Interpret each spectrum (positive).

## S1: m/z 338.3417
57.071 | 72 C4H9+ / 69.071 | 86 C5H9+ / 71.087 | 69 C5H11+ /
81.071 | 64 C6H9+ / 83.086 | 124 C6H11+ / 95.086 | 93 C7H11+ /
97.102 | 132 C7H13+ / 109.102 | 66 C8H13+ / 111.118 | 73 C8H15+ /
135.117 | 63 C10H15+ / 149.133 | 60 C11H17+ (C11H27NO lost) / 303.305 | 129 C22H39+ (H2O + NH3 lost) /
321.316 | 225 C22H41O+ (NH3 lost) / 338.343 | 999 precursor
Annotation: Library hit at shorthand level: FA 22:1 amide | C22H43NO | [M+H]+. The chain is known only by its carbons and double bonds. RT 1.2 min.

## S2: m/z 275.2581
57.071 | 774 C4H9+ / 58.074 | 29 / 59.050 | 412 C3H7O+ /
69.071 | 24 C5H9+ / 71.087 | 955 C5H11+ / 72.090 | 36 /
83.086 | 45 / 85.102 | 999 C6H13+ (C10H22O3 lost) / 86.105 | 36 /
89.061 | 49 / 99.118 | 63 / 107.071 | 66 C4H11O3+ (C12H24 lost) /
117.092 | 60 C6H13O2+ (C10H22O lost) / 199.207 | 22
Annotation: C16H34O3, [M+H]+, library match (level 2). SMILES CC(C)(CO)CCCCOCCCCC(C)(C)CO. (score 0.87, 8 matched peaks). RT 1.2 min.

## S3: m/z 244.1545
55.055 | 23 C4H7+ (C8H15NO4 lost) / 74.061 | 62 C3H8NO+ (C9H14O3 lost) / 83.086 | 30 C6H11+ (C6H11NO4 lost) /
97.102 | 103 C7H13+ (C5H9NO4 lost) / 102.056 | 999 C4H8NO2+ from *NC1CCOC1=O / 103.059 | 28 /
125.097 | 110 C8H13O+ (C4H9NO3 lost) / 141.092 | 21 / 159.092 | 28 /
169.087 | 63 / 226.145 | 45 C12H20NO3+ (H2O lost) / 244.156 | 23 precursor
Annotation: 3-hydroxy-C8-homoserine lactone, C12H21NO4, [M+H]+, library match (level 2). SMILES CCCCCC(O)CC(=O)NC1CCOC1=O. RT 1.4 min.

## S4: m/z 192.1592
59.050 | 118 C3H7O+ (C6H15NO2 lost) / 98.097 | 41 C6H12N+ (C3H10O3 lost) / 102.056 | 26 /
116.108 | 26 C6H14NO+ (C3H8O2 lost) / 117.055 | 11 / 156.139 | 90 C9H18NO+ (2 H2O lost) /
174.149 | 444 C9H20NO2+ (H2O lost) / 175.153 | 27 / 192.160 | 999 precursor
Annotation: C9H21NO3, seen as [M+H]+. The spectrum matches Triisopropanolamine, CC(O)CN(CC(C)O)CC(C)O (MSI level 2). Regioisomers cannot be ruled out by MS2. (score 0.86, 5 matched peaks). RT 3.2 min.

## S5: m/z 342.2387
70.066 | 308 C4H8N+ / 86.097 | 286 C5H12N+ / 115.040 | 44 /
116.071 | 480 C5H10NO2+ / 183.150 | 151 C10H19N2O+ (C7H13NO3 lost) / 199.181 | 268 /
211.145 | 191 C11H19N2O2+ (C6H13NO2 lost) / 227.176 | 278 / 229.155 | 999 C11H21N2O3+ (C6H11NO lost) /
230.159 | 83 / 282.098 | 21 / 342.240 | 659 precursor
Annotation: [M+H]+ of C17H31N3O4. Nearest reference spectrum diprotin A, CC(CC)C(NC(=O)C1CCCN1C(=O)C(N)C(C)CC)C(=O)O; the fit is partial, so an isomer is as likely. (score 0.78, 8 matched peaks). RT 4.1 min.

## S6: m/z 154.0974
58.066 | 22 / 59.074 | 23 / 85.077 | 42 /
95.061 | 944 C5H7N2+ (C2H5NO lost) / 108.082 | 258 / 112.088 | 284 C5H10N3+ (C2H2O lost) /
122.072 | 90 / 126.092 | 59 / 131.963 | 22 /
136.077 | 43 / 136.087 | 207 C7H10N3+ (H2O lost) / 137.095 | 735 C7H11N3+• /
149.972 | 82 / 154.098 | 999 precursor
Annotation: Level 3: C7H11N3O | [M+H]+ | N-Acetylhistamine or isomer | CC(O)=NCCc1cnc[nH]1. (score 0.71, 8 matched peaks). RT 4.3 min.

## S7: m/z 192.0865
59.050 | 34 C3H7O+ (C4H7NO4 lost) / 70.066 | 27 C4H8N+ (C3H6O5 lost) / 86.061 | 748 C4H8NO+ (C3H6O4 lost) /
97.029 | 24 / 100.077 | 90 / 107.968 | 78 /
114.056 | 61 C5H8NO2+ (C2H6O3 lost) / 128.071 | 288 C6H10NO2+ (CH2O2 + H2O lost) / 132.066 | 234 C5H10NO3+ (C2H4O2 lost) /
146.082 | 999 C6H12NO3+ (CH2O2 lost) / 147.085 | 47 / 156.066 | 77 C7H10NO3+ (2 H2O lost) /
174.077 | 178 C7H12NO4+ (H2O lost) / 192.088 | 220 precursor
Annotation: [M+H]+ of C7H13NO5; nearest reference O=C(O)CC(NCC(C)O)C(=O)O, or a close isomer. Could also be CC(CO)NC(CC(=O)O)C(=O)O. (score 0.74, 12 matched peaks). RT 5.8 min.

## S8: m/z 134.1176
58.066 | 21 C3H8N+ (C3H8O2 lost) / 59.050 | 52 C3H7O+ (C3H9NO lost) / 73.066 | 45 /
81.071 | 23 C6H9+ (2 H2O + NH3 lost) / 88.022 | 25 / 98.097 | 999 C6H12N+ (2 H2O lost) /
99.101 | 28 / 116.108 | 347 C6H14NO+ (H2O lost) / 134.118 | 767 precursor
Annotation: C6H15NO2, seen as [M+H]+. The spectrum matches Diisopropanolamine, C(NCC(C)O)C(C)O (MSI level 2). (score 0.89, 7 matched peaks). RT 7.0 min.

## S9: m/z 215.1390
70.066 | 37 C4H8N+ pyrrolinium (proline/pyrrolidine immonium) / 72.082 | 950 C4H10N+ valine immonium / 74.097 | 95 /
86.098 | 35 C5H12N+ (C5H7NO3 lost) / 116.071 | 999 C5H10NO2+ from *N1CCCC1C(=O)O / 117.075 | 33 /
215.141 | 438 precursor
Annotation: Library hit: Valylproline; C10H18N2O3; [M+H]+; CC(C)C(N)C(=O)N1CCCC1C(=O)O. A positional isomer or stereoisomer could give the same spectrum. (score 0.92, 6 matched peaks). RT 7.3 min.

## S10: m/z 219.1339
60.045 | 167 C2H6NO+ (C7H13NO3 lost) / 72.082 | 999 C4H10N+ (C5H9NO4 lost) / 73.085 | 21 /
74.061 | 99 C3H8NO+ (C6H11NO3 lost) / 86.097 | 474 C5H12N+ (C4H7NO4 lost) / 118.087 | 28 C5H12NO2+ (C4H7NO2 lost) /
120.066 | 101 C4H10NO3+ (C5H9NO lost) / 132.102 | 211 C6H14NO2+ (C3H5NO2 lost) / 173.129 | 207 C8H17N2O2+ (CH2O2 lost) /
201.124 | 87 C9H17N2O3+ (H2O lost) / 219.135 | 240 precursor
Annotation: [M+H]+ of C9H18N2O4. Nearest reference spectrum Ser-Ile, CCC(C)C(NC(=O)C(N)CO)C(=O)O; the fit is partial, so an isomer is as likely. RT 7.9 min.

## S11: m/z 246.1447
83.087 | 202 / 86.097 | 187 C5H12N+ (C5H8N2O4 lost) / 87.056 | 377 C3H7N2O+ (C7H13NO3 lost) /
104.993 | 674 / 129.055 | 210 / 132.102 | 218 C6H14NO2+ (C4H6N2O2 lost) /
166.087 | 434 C9H12NO2+ (CH8N2O2 lost) / 187.108 | 592 C8H15N2O3+ (C2H5NO lost) / 200.140 | 345 C9H18N3O2+ (CH2O2 lost) /
211.134 | 187 / 212.093 | 999 / 229.119 | 720 C10H17N2O4+ (NH3 lost) /
229.144 | 370 / 246.146 | 189 precursor
Annotation: Formula C10H19N3O4, ion [M+H]+. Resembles Asparaginyl-Isoleucine (CCC(C)C(NC(=O)C(N)CC(N)=O)C(=O)O) but not peak for peak; possibly an isomer. RT 8.0 min.

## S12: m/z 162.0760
56.051 | 191 C3H6N+ (C3H6O4 lost) / 74.025 | 85 C2H4NO2+ (C4H8O2 lost) / 74.061 | 381 C3H8NO+ (C3H4O3 lost) /
84.045 | 304 C4H6NO+ (C2H6O3 lost) / 102.056 | 999 C4H8NO2+ (C2H4O2 lost) / 103.059 | 32 /
105.034 | 117 / 116.071 | 364 / 120.066 | 267 C4H10NO3+ (C2H2O lost) /
130.050 | 173 / 131.050 | 29 / 144.066 | 29 /
145.050 | 75 / 162.077 | 159 precursor
Annotation: [M+H]+ of C6H11NO4. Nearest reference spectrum O-Acetyl-L-homoserine, CC(=O)OCCC(N)C(=O)O; the fit is partial, so an isomer is as likely. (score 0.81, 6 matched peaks). RT 8.2 min.

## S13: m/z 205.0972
57.071 | 22 C4H9+ (C7H4N2O2 lost) / 116.054 | 25 / 142.035 | 132 /
144.082 | 35 C10H10N+ (CH3NO2 lost) / 146.061 | 256 C9H8NO+ (C2H5NO lost) / 149.024 | 174 /
159.092 | 43 C10H11N2+ (CH2O2 lost) / 160.046 | 24 / 163.969 | 64 /
181.980 | 35 / 188.071 | 999 C11H10NO2+ (NH3 lost) / 189.075 | 72 /
205.098 | 20 precursor
Annotation: Level 2: Tryptophan | C11H12N2O2 | [M+H]+ | NC(Cc1c[nH]c2ccccc12)C(=O)O Could also be O=C(O)CNCc1c[nH]c2ccccc12. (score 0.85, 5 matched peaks). RT 8.3 min.

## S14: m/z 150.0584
56.051 | 571 C3H6N+ (C2H6O2S lost) / 61.012 | 219 C2H5S+ (C3H7NO2 lost) / 74.025 | 23 C2H4NO2+ (C3H8S lost) /
74.061 | 62 C3H8NO+ (C2H4OS lost) / 87.027 | 58 C4H7S+ (CH5NO2 lost) / 89.061 | 22 /
102.056 | 233 C4H8NO2+ (CH4S lost) / 104.054 | 999 C4H10NS+ (CH2O2 lost) / 105.057 | 24 /
121.029 | 41 / 133.032 | 668 C5H9O2S+ (NH3 lost) / 134.036 | 28 /
150.059 | 186 precursor
Annotation: [M+H]+ of Methionine (C5H11NO2S); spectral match. C(CC(N)C(=O)O)SC. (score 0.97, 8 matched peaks). RT 8.3 min.

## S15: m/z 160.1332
55.055 | 24 C4H7+ (C4H11NO2 lost) / 60.082 | 154 C3H10N+ (C5H8O2 lost) / 72.082 | 40 /
83.050 | 17 C5H7O+ (C3H11NO lost) / 101.061 | 206 C5H9O2+ (C3H9N lost) / 102.064 | 9 /
118.968 | 14 / 126.128 | 6 / 160.134 | 999 precursor
Annotation: [M+H]+, C8H17NO2, [N+](C)(C)(C)CCCCC(=O)[O-], 5-Aminovaleric acid betaine [level 2] Alternative with the same formula: 4-aminovaleric acid betaine (CC(CCC(=O)[O-])[N+](C)(C)C). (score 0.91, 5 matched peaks). RT 9.7 min.

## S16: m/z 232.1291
72.082 | 36 / 80.949 | 45 / 90.056 | 56 C3H8NO2+ (C6H10N2O2 lost) /
104.072 | 50 / 115.087 | 863 C5H11N2O+ from *C(C)NC(=O)C(C)N / 116.091 | 20 /
133.062 | 22 / 143.082 | 999 C6H11N2O2+ from *C(=O)C(C)NC(=O)C(C)N / 144.085 | 43 /
161.093 | 351 C6H13N2O3+ from *NC(C)C(=O)NC(C)C(=O)O / 232.130 | 40 precursor
Annotation: Ala-Ala-Ala, C9H17N3O4, [M+H]+, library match (level 2). SMILES N(C(=O)C(C)N)C(C)C(=O)NC(C)C(=O)O. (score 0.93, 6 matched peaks). RT 10.6 min.

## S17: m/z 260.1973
84.082 | 139 C5H10N+ (C7H16N2O3 lost) / 86.097 | 314 C5H12N+ (C7H14N2O3 lost) / 101.109 | 54 C5H13N2+ (C7H13NO3 lost) /
129.103 | 564 C6H13N2O+ (C6H13NO2 lost) / 130.087 | 188 C6H12NO2+ (C6H14N2O lost) / 147.113 | 828 C6H15N2O2+ (C6H11NO lost) /
148.117 | 33 / 149.024 | 17 / 242.187 | 120 C12H24N3O2+ (H2O lost) /
243.171 | 38 C12H23N2O3+ (NH3 lost) / 260.198 | 999 precursor
Annotation: C12H25N3O3, seen as [M+H]+. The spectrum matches isoleucyl-lysine, CCC(C)C(N)C(=O)NC(CCCCN)C(=O)O (MSI level 2). No standard was run, so an isomer is possible. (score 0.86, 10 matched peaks). RT 11.2 min.

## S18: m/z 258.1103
86.097 | 32 C5H12N+ (C3H9O6P lost) / 104.108 | 999 C5H14NO+ (C3H7O5P lost) / 105.111 | 32 /
125.000 | 35 C2H6O4P+ (C6H15NO2 lost) / 174.008 | 31 / 184.074 | 41 C5H15NO4P+ (C3H6O2 lost) /
192.019 | 29 / 195.074 | 22 / 258.111 | 578 precursor
Annotation: Glycero-3-phosphocholine, C8H20NO6P, [M+H]+, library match (level 2). SMILES C[N+](C)(C)CCOP(=O)([O-])OCC(O)CO A positional isomer or stereoisomer could give the same spectrum. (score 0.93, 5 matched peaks). RT 11.3 min.

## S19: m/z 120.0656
56.051 | 271 C3H6N+ (CH2O2 + H2O lost) / 74.025 | 25 C2H4NO2+ (C2H6O lost) / 74.061 | 999 C3H8NO+ (CH2O2 lost) /
75.064 | 23 / 102.056 | 108 C4H8NO2+ (H2O lost) / 120.066 | 123 precursor
Annotation: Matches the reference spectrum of Homoserine. Formula C4H9NO3, ion [M+H]+, structure NC(CCO)C(=O)O. Could also be threonine (CC(O)C(N)C(=O)O). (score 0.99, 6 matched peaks). RT 11.7 min.

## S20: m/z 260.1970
84.082 | 605 C5H10N+ (C7H16N2O3 lost) / 85.085 | 13 / 86.097 | 31 C5H12N+ (C7H14N2O3 lost) /
101.108 | 71 C5H13N2+ (C7H13NO3 lost) / 113.061 | 14 / 129.103 | 327 C6H13N2O+ (C6H13NO2 lost) /
130.087 | 46 C6H12NO2+ (C6H14N2O lost) / 132.103 | 14 C6H14NO2+ (C6H12N2O lost) / 147.113 | 228 C6H15N2O2+ (C6H11NO lost) /
242.046 | 27 / 243.031 | 16 / 243.134 | 15 /
243.171 | 244 C12H23N2O3+ (NH3 lost) / 260.198 | 999 precursor
Annotation: Putatively H-Lys-Leu-OH (C12H25N3O3, [M+H]+): C(N)CCCC(N)C(=O)NC(CC(C)C)C(=O)O Alternative with the same formula: Lysyl-Isoleucine (CCC(C)C(NC(=O)C(N)CCCCN)C(=O)O). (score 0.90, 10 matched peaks). RT 11.8 min.

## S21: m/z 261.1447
84.082 | 201 C5H10N+ (C6H11NO5 lost) / 85.085 | 28 / 86.097 | 999 C5H12N+ (C6H9NO5 lost) /
87.101 | 32 / 129.103 | 100 C6H13N2O+ (C5H8O4 lost) / 130.051 | 23 C5H8NO3+ (C6H13NO2 lost) /
147.113 | 67 C6H15N2O2+ (C5H6O3 lost) / 148.061 | 396 C5H10NO4+ (C6H11NO lost) / 243.136 | 23 C11H19N2O4+ (H2O lost) /
243.171 | 70 / 261.146 | 381 precursor
Annotation: C11H20N2O5, [M+H]+: Leu-Glu or an isomer (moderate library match). CC(C)CC(N)C(=O)NC(CCC(=O)O)C(=O)O. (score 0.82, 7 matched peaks). RT 12.2 min.

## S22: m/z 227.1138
60.046 | 26 / 110.072 | 631 C5H8N3+ (C4H7NO3 lost) / 111.075 | 21 /
114.962 | 108 / 136.087 | 46 / 138.067 | 47 C6H8N3O+ (C3H7NO2 lost) /
156.077 | 999 C6H10N3O2+ (C3H5NO lost) / 157.081 | 45 / 166.061 | 78 /
181.109 | 124 C8H13N4O+ (CH2O2 lost) / 192.077 | 86 C9H10N3O2+ (H2O + NH3 lost) / 203.035 | 56 /
209.105 | 426 C9H13N4O2+ (H2O lost) / 227.116 | 697 precursor
Annotation: C9H14N4O3, [M+H]+: Carnosine or an isomer (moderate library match). NCCC(=O)NC(Cc1c[nH]cn1)C(=O)O. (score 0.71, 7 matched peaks). RT 12.3 min.

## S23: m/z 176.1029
70.066 | 208 C4H8N+ (C2H6N2O3 lost) / 87.045 | 39 / 98.061 | 37 /
113.072 | 318 C5H9N2O+ (CH5NO2 lost) / 114.055 | 48 C5H8NO2+ (CH6N2O lost) / 115.087 | 130 C5H11N2O+ (CH3NO2 lost) /
116.071 | 133 C5H10NO2+ from *CCCC(N)C(=O)O / 118.087 | 181 C5H12NO2+ from *CCCC(N)C(=O)O / 132.037 | 25 /
140.071 | 25 / 149.024 | 133 / 159.077 | 999 C6H11N2O3+ (NH3 lost) /
160.080 | 49 / 176.106 | 53
Annotation: Citrulline, C6H13N3O3, [M+H]+, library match (level 2). SMILES C(N)(CCCNC(N)=O)C(=O)O. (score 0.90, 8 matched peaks). RT 12.9 min.

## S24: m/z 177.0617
61.041 | 999 / 74.025 | 120 C2H4NO2+ (C2H5N3O2 lost) / 88.023 | 43 /
117.030 | 193 C3H5N2O3+ (CH4N2O lost) / 118.087 | 62 / 134.057 | 101 C3H8N3O3+ (HNCO lost) /
149.024 | 104 / 159.077 | 21
Annotation: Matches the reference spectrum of Allantoic acid. Formula C4H8N4O4, ion [M+H]+, structure N=C(O)NC(NC(=N)O)C(=O)O. Isomers are not excluded. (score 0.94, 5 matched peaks). RT 13.4 min.

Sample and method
Species: Avena barbata
Instrument: Q Exactive
Preparation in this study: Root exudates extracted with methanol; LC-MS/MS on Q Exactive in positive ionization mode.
This injection: material: root exudate; method: positive mode, MS/MS, Q Exactive; time: 6 weeks; extract: methanol; setting: hydroponic culture
Data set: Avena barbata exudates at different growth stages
Tags: Plant exudates, LCMS, Avena
Repository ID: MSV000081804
